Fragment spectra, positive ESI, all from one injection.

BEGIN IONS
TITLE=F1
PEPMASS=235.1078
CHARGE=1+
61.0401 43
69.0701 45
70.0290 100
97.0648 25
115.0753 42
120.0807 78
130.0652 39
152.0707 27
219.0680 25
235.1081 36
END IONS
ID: Fragment formulas: 120.0807 C8H10N+, 70.0290 C3H4NO+. Ion formula C12H15N2O3+; adduct and structure open. Confidence 0.91. Eluted at 1.1 min.

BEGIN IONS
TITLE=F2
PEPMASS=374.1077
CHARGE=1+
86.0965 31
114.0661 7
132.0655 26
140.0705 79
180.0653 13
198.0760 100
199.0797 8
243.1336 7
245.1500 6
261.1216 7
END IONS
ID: Ion C15H20NO10+, likely [M+H]+ of C15H19NO10; structure open. Confidence 0.98. Eluted at 1.2 min.

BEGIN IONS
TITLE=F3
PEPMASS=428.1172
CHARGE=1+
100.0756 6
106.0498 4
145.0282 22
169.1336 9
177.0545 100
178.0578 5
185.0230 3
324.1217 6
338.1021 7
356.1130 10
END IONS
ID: Fragment formulas: 177.0545 C10H9O3+, 145.0282 C9H5O2+. Ion formula C18H22NO11+; adduct and structure open. Likely class: Carboxylic acids and derivatives. Confidence 0.94. Eluted at 1.2 min.

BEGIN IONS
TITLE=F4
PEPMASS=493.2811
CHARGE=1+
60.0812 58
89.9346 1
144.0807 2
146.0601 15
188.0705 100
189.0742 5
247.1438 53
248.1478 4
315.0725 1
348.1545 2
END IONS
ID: Ion formula C28H37N4O4+; adduct and structure open. Confidence 0.97. Eluted at 1.2 min.

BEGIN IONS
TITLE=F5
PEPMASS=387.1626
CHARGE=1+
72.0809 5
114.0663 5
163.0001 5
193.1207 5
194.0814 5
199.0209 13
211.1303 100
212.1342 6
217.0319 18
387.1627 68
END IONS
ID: Fragments: 217.0319 C6H10NaO7+, 211.1303 C10H20NaO3+, 199.0209 C6H8NaO6+, 193.1207 C10H18NaO2+. Ion C16H28NaO9+, likely [M+Na]+ of C16H28O9; structure open. Confidence 0.94. Eluted at 1.3 min.

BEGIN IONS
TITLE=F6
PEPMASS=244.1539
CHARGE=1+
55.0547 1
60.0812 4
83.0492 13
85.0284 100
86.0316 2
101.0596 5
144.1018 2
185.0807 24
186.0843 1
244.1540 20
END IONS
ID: Lipid CAR 5:1 (C12H22NO4, [M]+), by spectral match. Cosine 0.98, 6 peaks. Eluted at 1.3 min.

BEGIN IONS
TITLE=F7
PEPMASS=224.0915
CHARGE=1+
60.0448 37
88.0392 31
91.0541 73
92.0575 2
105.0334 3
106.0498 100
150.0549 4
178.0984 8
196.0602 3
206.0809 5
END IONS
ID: Fragment formulas: 106.0498 C3H8NO3+, 91.0541 C7H7+. Ion formula C11H14NO4+; adduct and structure open. Confidence 1.00. Eluted at 1.5 min.

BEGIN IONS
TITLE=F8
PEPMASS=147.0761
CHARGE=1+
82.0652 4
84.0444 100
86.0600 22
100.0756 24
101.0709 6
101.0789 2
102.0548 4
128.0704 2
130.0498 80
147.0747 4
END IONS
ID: Main product ions: 130.0498 C5H8NO3+, 84.0444 C4H6NO+. Ion formula C5H11N2O3+; adduct and structure open. Likely class: Carboxylic acids and derivatives. Confidence 1.00. Eluted at 1.6 min.

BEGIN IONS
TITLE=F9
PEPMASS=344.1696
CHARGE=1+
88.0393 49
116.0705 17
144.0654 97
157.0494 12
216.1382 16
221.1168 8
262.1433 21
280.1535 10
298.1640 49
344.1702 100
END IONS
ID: Ion C16H26NO7+, likely [M+H]+ of C16H25NO7; structure open. Confidence 0.91. Eluted at 1.7 min.

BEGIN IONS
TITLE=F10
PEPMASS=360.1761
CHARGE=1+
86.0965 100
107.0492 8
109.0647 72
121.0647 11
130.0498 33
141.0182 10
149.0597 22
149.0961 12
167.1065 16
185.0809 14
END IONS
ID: Assigned ions: 149.0597 C9H9O2+, 130.0498 C5H8NO3+, 109.0647 C7H9O+, 86.0965 C5H12N+. Ion C15H26N3O7+, likely [M+H]+ of C15H25N3O7; structure open. Confidence 0.92. Eluted at 1.8 min.
Ranked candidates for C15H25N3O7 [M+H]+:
  CC(=O)NC(CCC(=O)NC(CC(C)C)C(=O)NCC(=O)O)C(=O)O (in silico): 0.12
  not listed: 0.88

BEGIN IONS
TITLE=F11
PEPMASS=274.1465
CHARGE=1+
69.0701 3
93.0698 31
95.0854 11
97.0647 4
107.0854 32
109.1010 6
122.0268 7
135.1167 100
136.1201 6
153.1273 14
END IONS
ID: Peaks explained: 135.1167 C10H15+, 107.0854 C8H11+. Ion formula C13H24NO3S+; adduct and structure open. Confidence 0.99. Eluted at 1.8 min.

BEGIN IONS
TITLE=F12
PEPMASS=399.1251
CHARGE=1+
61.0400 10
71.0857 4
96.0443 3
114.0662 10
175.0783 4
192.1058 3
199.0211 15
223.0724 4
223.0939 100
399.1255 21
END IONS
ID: Ion C16H24NaO10+, likely [M+Na]+ of C16H24O10; structure open. Confidence 0.92. Eluted at 1.8 min.

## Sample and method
Organism or sample type: Homo sapiens
Mass spectrometer: Q Exactive
Sample metadata: method: C18 RP-UHPLC, positive mode, Q Exactive; clinical group: type 1 diabetes, overweight; material: urine
Title: IIN - Seed Urine Data
Repository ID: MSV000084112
